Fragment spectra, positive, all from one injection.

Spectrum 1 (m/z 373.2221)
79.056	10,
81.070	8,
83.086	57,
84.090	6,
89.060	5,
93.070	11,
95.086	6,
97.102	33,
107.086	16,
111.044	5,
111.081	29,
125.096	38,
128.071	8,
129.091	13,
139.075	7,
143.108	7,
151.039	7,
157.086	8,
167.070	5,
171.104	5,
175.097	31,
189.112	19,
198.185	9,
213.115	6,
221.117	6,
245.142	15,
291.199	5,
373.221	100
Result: Ion formula C19H33O7+; adduct and structure open. Another ion of the same compound would help confirm this. Estimated probability 0.95. Retention 3.6 min.
Fragment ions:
  m/z 373.221 C19H33O7+ precursor
  m/z 189.112 C9H17O4+
  m/z 175.097 C8H15O4+
  m/z 167.070 C9H11O3+
  m/z 157.086 C8H13O3+
  m/z 151.039 C8H7O3+
  m/z 139.075 C8H11O2+
  m/z 129.091 C7H13O2+
  m/z 125.096 C8H13O+
  m/z 111.081 C7H11O+
  m/z 111.044 C6H7O2+
  m/z 107.086 C8H11+
  m/z 97.102 C7H13+
  m/z 95.086 C7H11+
  m/z 93.070 C7H9+
  m/z 89.060 C4H9O2+
  m/z 83.086 C6H11+
  m/z 81.070 C6H9+

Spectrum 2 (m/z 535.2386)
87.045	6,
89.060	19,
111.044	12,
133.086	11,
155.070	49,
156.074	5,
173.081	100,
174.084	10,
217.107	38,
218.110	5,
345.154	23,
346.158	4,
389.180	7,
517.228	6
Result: Ion C24H39O13+, likely [M+H]+ of C24H38O13; structure open. Class: Carboxylic acids and derivatives. Estimated probability 0.90. Retention 3.8 min.
Possible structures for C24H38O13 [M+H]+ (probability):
  O=C(O)CCCCC(=O)OCCOCCOC(=O)CCCCC(=O)OCCOC(=O)CCCCC(=O)O (in silico) 10%
  not listed 90%
Fragment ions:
  m/z 517.228 C24H37O12+
  m/z 389.180 C18H29O9+
  m/z 345.154 C16H25O8+
  m/z 217.107 C10H17O5+
  m/z 173.081 C8H13O4+
  m/z 155.070 C8H11O3+
  m/z 111.044 C6H7O2+
  m/z 89.060 C4H9O2+
  m/z 87.045 C4H7O2+

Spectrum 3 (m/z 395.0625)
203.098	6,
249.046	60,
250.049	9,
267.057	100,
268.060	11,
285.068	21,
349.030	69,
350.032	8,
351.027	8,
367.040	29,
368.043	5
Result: No annotation. Retention 1.0 min.

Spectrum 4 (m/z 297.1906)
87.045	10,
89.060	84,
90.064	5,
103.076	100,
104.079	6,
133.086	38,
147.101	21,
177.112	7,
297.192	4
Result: Ion formula C13H29O7+; adduct and structure open. Class: Organooxygen compounds. Estimated probability 1.00. Retention 2.0 min.
Fragment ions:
  m/z 297.192 C13H29O7+ precursor
  m/z 177.112 C8H17O4+
  m/z 147.101 C7H15O3+
  m/z 103.076 C5H11O2+
  m/z 89.060 C4H9O2+
  m/z 87.045 C4H7O2+

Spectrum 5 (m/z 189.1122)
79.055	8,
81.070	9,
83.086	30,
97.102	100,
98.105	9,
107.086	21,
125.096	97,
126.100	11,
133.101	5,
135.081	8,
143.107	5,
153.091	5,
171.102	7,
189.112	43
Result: Putatively Azelaic acid (C9H16O4, [M+H]+): C(=O)(O)CCCCCCCC(=O)O. Compound class: Lipids and lipid-like molecules / Fatty Acyls. Retention 2.8 min.
Fragment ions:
  m/z 189.112 C9H17O4+ precursor
  m/z 171.102 C9H15O3+
  m/z 153.091 C9H13O2+
  m/z 143.107 C8H15O2+
  m/z 135.081 C9H11O+
  m/z 125.096 C8H13O+
  m/z 107.086 C8H11+
  m/z 97.102 C7H13+
  m/z 83.086 C6H11+
  m/z 81.070 C6H9+
  m/z 79.055 C6H7+

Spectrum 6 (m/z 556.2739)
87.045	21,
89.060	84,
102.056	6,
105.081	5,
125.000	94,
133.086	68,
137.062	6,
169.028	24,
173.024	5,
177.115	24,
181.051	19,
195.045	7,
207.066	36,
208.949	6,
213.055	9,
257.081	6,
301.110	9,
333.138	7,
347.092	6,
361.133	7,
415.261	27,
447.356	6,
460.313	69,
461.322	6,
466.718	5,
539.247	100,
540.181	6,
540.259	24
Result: Ion formula C20H47NO14P+; adduct and structure open. Class: Organic phosphoric acids and derivatives. Estimated probability 0.92. Retention 2.0 min.
Fragment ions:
  m/z 539.247 C20H44O14P+
  m/z 333.138 C11H25O11+
  m/z 257.081 C15H13O4+
  m/z 213.055 C13H9O3+
  m/z 208.949 C4H2O8P+
  m/z 207.066 C11H11O4+
  m/z 195.045 C13H7O2+
  m/z 177.115 C11H15NO+•
  m/z 125.000 C2H6O4P+
  m/z 89.060 C4H9O2+

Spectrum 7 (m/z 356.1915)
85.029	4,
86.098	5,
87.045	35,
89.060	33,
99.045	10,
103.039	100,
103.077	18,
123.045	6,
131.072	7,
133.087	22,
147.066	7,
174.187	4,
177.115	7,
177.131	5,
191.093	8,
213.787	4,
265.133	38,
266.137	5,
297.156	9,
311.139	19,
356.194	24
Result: Ion formula C14H30NO9+; adduct and structure open. Estimated probability 0.96. Retention 1.7 min.
Fragment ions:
  m/z 356.194 C14H30NO9+ precursor
  m/z 297.156 C12H25O8+
  m/z 265.133 C14H19NO4+•
  m/z 191.093 C8H15O5+
  m/z 147.066 C6H11O4+
  m/z 123.045 C7H7O2+
  m/z 103.039 C4H7O3+
  m/z 89.060 C4H9O2+
  m/z 85.029 C4H5O2+

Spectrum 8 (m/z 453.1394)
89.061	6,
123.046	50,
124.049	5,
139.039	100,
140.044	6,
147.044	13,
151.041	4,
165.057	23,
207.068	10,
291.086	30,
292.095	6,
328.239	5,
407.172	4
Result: Neutral formula C21H24O11 ([M+H]+); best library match Catechin 3-O-glucose, SMILES OCC1OC(OC2Cc3c(O)cc(O)cc3OC2c2ccc(O)c(O)c2)C(O)C(O)C1O. Stereochemistry is not determined. Retention 1.0 min.
Fragment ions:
  m/z 291.086 C15H15O6+
  m/z 147.044 C9H7O2+
  m/z 139.039 C7H7O3+

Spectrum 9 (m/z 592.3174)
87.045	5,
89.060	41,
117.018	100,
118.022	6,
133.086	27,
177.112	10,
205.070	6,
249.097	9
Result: Ion C24H50NO15+, likely [M+NH4]+ of C24H46O15; structure open. Estimated probability 0.98. Retention 2.3 min.
Possible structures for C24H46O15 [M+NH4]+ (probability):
  O=C(O)C(=O)OCCOCCOCCOCCOCCOCCOCCOCCOCCOCCOCCO (in silico) 19%
  OCCOCCOCCOCCOCCOCCOCCOCCOCCOCCOCCOC12OC1(O)O2 4%
  not listed 77%
Fragment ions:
  m/z 249.097 C10H17O7+
  m/z 205.070 C8H13O6+
  m/z 177.112 C8H17O4+
  m/z 117.018 C4H5O4+
  m/z 89.060 C4H9O2+
  m/z 87.045 C4H7O2+

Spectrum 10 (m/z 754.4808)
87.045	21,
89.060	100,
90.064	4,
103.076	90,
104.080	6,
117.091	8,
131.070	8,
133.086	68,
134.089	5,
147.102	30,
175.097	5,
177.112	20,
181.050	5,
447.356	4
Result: Ion C33H72NO17+, likely [M+NH4]+ of C33H68O17; structure open. Estimated probability 0.94. Retention 2.9 min.
Possible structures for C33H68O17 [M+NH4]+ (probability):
  COCCOCCOCCOCCOCCOCCOCCOCCOCCOCCOCCOCCOCCOCCOCCOCCO 48%
  not listed 52%
Fragment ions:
  m/z 181.050 C9H9O4+
  m/z 177.112 C8H17O4+
  m/z 175.097 C8H15O4+
  m/z 147.102 C7H15O3+
  m/z 131.070 C6H11O3+
  m/z 117.091 C6H13O2+
  m/z 103.076 C5H11O2+
  m/z 89.060 C4H9O2+
  m/z 87.045 C4H7O2+

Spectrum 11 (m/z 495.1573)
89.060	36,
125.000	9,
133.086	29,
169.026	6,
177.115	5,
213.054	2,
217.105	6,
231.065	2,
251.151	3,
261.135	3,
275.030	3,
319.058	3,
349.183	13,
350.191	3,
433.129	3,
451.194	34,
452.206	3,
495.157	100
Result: Unassigned. Retention 1.5 min.

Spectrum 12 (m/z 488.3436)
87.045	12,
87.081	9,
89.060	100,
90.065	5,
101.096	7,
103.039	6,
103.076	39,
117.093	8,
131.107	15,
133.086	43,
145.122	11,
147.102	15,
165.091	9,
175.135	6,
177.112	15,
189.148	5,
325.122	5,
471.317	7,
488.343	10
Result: Ion C22H50NO10+, likely [M+NH4]+ of C22H46O10; structure open. Class: Organooxygen compounds. Estimated probability 0.95. Retention 3.4 min.
Possible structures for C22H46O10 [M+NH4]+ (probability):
  CCCOCCOCCOCCOCCOCCOCCOCCOCCOCCOC 23%
  COCCOCCOCCOCCOCCOCCOCCOCCOCCOC(C)C 10%
  not listed 67%
Fragment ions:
  m/z 488.343 C22H50NO10+ precursor
  m/z 471.317 C22H47O10+
  m/z 189.148 C10H21O3+
  m/z 177.112 C8H17O4+
  m/z 165.091 C10H13O2+
  m/z 147.102 C7H15O3+
  m/z 145.122 C8H17O2+
  m/z 131.107 C7H15O2+
  m/z 103.076 C5H11O2+
  m/z 103.039 C4H7O3+
  m/z 101.096 C6H13O+
  m/z 89.060 C4H9O2+
  m/z 87.081 C5H11O+
  m/z 87.045 C4H7O2+

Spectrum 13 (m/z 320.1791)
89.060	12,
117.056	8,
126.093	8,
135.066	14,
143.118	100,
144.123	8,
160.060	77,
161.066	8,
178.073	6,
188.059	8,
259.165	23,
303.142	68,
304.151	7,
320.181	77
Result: Unknown. Retention 1.4 min.

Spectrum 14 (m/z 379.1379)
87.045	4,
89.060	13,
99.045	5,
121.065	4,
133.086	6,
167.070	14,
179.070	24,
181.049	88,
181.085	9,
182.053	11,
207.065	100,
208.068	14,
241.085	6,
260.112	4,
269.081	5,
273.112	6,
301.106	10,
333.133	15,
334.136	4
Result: Ion C19H23O8+, likely [M+H]+ of C19H22O8; structure open. Estimated probability 0.94. Retention 2.5 min.
Possible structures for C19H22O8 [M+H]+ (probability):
  COc1cc(C(=O)C(CO)c2cc(OC)c(O)c(OC)c2)cc(OC)c1O 18%
  COc1cc(C(=O)C(CO)Oc2c(OC)cccc2OC)cc(OC)c1O 7%
  not listed 75%
Fragment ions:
  m/z 333.133 C18H21O6+
  m/z 301.106 C17H17O5+
  m/z 273.112 C16H17O4+
  m/z 269.081 C16H13O4+
  m/z 241.085 C15H13O3+
  m/z 207.065 C11H11O4+
  m/z 181.049 C9H9O4+
  m/z 179.070 C10H11O3+
  m/z 167.070 C9H11O3+
  m/z 121.065 C8H9O+
  m/z 99.045 C5H7O2+
  m/z 89.060 C4H9O2+
  m/z 87.045 C4H7O2+

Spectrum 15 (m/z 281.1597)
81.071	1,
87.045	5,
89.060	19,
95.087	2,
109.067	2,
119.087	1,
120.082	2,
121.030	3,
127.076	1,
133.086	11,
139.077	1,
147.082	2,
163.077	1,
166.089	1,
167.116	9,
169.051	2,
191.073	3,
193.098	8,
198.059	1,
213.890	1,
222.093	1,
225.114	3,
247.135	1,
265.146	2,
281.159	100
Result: Ion formula C12H25O7+; adduct and structure open. Another ion of the same compound would help confirm this. Estimated probability 0.94. Retention 1.2 min.
Fragment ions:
  m/z 281.159 C12H25O7+ precursor
  m/z 127.076 C7H11O2+
  m/z 119.087 C9H11+
  m/z 89.060 C4H9O2+
  m/z 81.071 C6H9+

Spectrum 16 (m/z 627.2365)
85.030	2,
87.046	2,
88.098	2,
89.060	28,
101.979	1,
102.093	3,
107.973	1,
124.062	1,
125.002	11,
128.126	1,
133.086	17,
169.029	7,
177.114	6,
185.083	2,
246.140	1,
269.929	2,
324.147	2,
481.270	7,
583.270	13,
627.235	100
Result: No annotation. Retention 2.0 min.

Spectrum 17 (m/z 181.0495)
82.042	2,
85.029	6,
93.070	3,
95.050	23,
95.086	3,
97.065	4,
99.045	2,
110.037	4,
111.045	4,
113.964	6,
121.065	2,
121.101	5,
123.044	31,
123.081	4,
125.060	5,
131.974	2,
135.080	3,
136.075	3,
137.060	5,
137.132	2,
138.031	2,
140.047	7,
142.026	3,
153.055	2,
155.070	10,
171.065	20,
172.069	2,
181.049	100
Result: Ion formula C9H9O4+; adduct and structure open. May be an in-source fragment. Estimated probability 1.00. Retention 2.4 min.
Fragment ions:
  m/z 181.049 C9H9O4+ precursor
  m/z 153.055 C8H9O3+
  m/z 140.047 C7H8O3+•
  m/z 137.060 C8H9O2+
  m/z 125.060 C7H9O2+
  m/z 123.044 C7H7O2+
  m/z 111.045 C6H7O2+
  m/z 110.037 C6H6O2+•
  m/z 99.045 C5H7O2+
  m/z 97.065 C6H9O+
  m/z 95.050 C6H7O+
  m/z 93.070 C7H9+
  m/z 85.029 C4H5O2+

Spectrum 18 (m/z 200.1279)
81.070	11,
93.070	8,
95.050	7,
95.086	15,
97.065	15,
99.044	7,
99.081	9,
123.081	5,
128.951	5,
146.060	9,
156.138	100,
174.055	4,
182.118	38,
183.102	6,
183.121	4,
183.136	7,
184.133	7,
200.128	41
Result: Ion formula C10H18NO3+; adduct and structure open. Estimated probability 1.00. Retention 1.7 min.
Fragment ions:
  m/z 200.128 C10H18NO3+ precursor
  m/z 183.102 C10H15O3+
  m/z 182.118 C10H16NO2+
  m/z 156.138 C9H18NO+
  m/z 123.081 C8H11O+
  m/z 99.081 C6H11O+
  m/z 99.044 C5H7O2+
  m/z 97.065 C6H9O+
  m/z 95.086 C7H11+
  m/z 95.050 C6H7O+
  m/z 93.070 C7H9+
  m/z 81.070 C6H9+

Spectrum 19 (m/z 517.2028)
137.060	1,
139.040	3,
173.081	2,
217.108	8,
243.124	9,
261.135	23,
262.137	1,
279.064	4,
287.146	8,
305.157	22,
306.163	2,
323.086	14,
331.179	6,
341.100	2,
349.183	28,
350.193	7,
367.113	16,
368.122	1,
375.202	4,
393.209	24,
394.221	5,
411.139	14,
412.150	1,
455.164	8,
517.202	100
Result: Ion C18H39NaO13P+, likely [M+Na]+ of C18H39O13P; structure open. Class: Organic phosphoric acids and derivatives. Estimated probability 0.98. Retention 1.7 min.
Possible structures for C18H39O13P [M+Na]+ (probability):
  O=P(O)(O)OCCOCCOCCOCCOCCOCCOCCOCCOCCO (in silico) 14%
  not listed 86%
Fragment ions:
  m/z 517.202 C18H39NaO13P+ precursor
  m/z 455.164 C16H33NaO11P+
  m/z 411.139 C14H29NaO10P+
  m/z 393.209 C16H34NaO9+
  m/z 367.113 C12H25NaO9P+
  m/z 349.183 C14H30NaO8+
  m/z 341.100 C10H23NaO9P+
  m/z 323.086 C10H21NaO8P+
  m/z 305.157 C12H26NaO7+
  m/z 287.146 C12H24NaO6+
  m/z 261.135 C12H21O6+
  m/z 243.124 C12H19O5+
  m/z 217.108 C10H17O5+
  m/z 173.081 C8H13O4+
  m/z 139.040 C7H7O3+
  m/z 137.060 C8H9O2+

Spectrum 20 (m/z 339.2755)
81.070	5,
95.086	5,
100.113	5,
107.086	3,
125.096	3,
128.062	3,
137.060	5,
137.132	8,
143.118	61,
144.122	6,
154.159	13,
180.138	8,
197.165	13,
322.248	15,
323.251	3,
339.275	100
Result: Ion C18H35N4O2+, likely [M+H]+ of C18H34N4O2; structure open. Estimated probability 0.82. Retention 3.8 min.
Possible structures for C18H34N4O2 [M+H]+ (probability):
  CC1(C)CC(N=C=O)CC(C)(CNC(=O)NCCCCCCN)C1 (in silico) 20%
  not listed 80%
Fragment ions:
  m/z 339.275 C18H35N4O2+ precursor
  m/z 322.248 C18H32N3O2+
  m/z 197.165 C11H21N2O+
  m/z 180.138 C11H18NO+
  m/z 154.159 C10H20N+
  m/z 143.118 C7H15N2O+
  m/z 137.132 C10H17+
  m/z 137.060 C8H9O2+
  m/z 125.096 C8H13O+
  m/z 107.086 C8H11+
  m/z 100.113 C6H14N+
  m/z 95.086 C7H11+
  m/z 81.070 C6H9+

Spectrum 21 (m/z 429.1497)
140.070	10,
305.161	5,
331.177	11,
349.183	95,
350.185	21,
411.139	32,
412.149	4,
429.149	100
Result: Ion C14H31NaO11P+, likely [M+Na]+ of C14H31O11P; structure open. Class: Organic phosphoric acids and derivatives. Another ion of the same compound would help confirm this. Estimated probability 0.92. Retention 1.3 min.
Fragment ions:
  m/z 429.149 C14H31NaO11P+ precursor
  m/z 411.139 C14H29NaO10P+
  m/z 349.183 C14H30NaO8+

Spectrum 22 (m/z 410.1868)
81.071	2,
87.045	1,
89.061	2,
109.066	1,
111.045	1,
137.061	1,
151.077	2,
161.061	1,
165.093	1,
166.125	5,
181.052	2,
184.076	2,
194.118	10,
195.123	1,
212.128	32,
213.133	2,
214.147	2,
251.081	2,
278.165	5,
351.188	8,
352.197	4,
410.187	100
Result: Unknown. Retention 2.1 min.

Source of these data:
Source: Homo sapiens
MS platform: Q Exactive
Preparation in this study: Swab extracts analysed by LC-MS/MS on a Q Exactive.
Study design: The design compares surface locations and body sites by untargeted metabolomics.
Material: skin swab
Area: right
Project: MS Human habitat Group 3
Tags: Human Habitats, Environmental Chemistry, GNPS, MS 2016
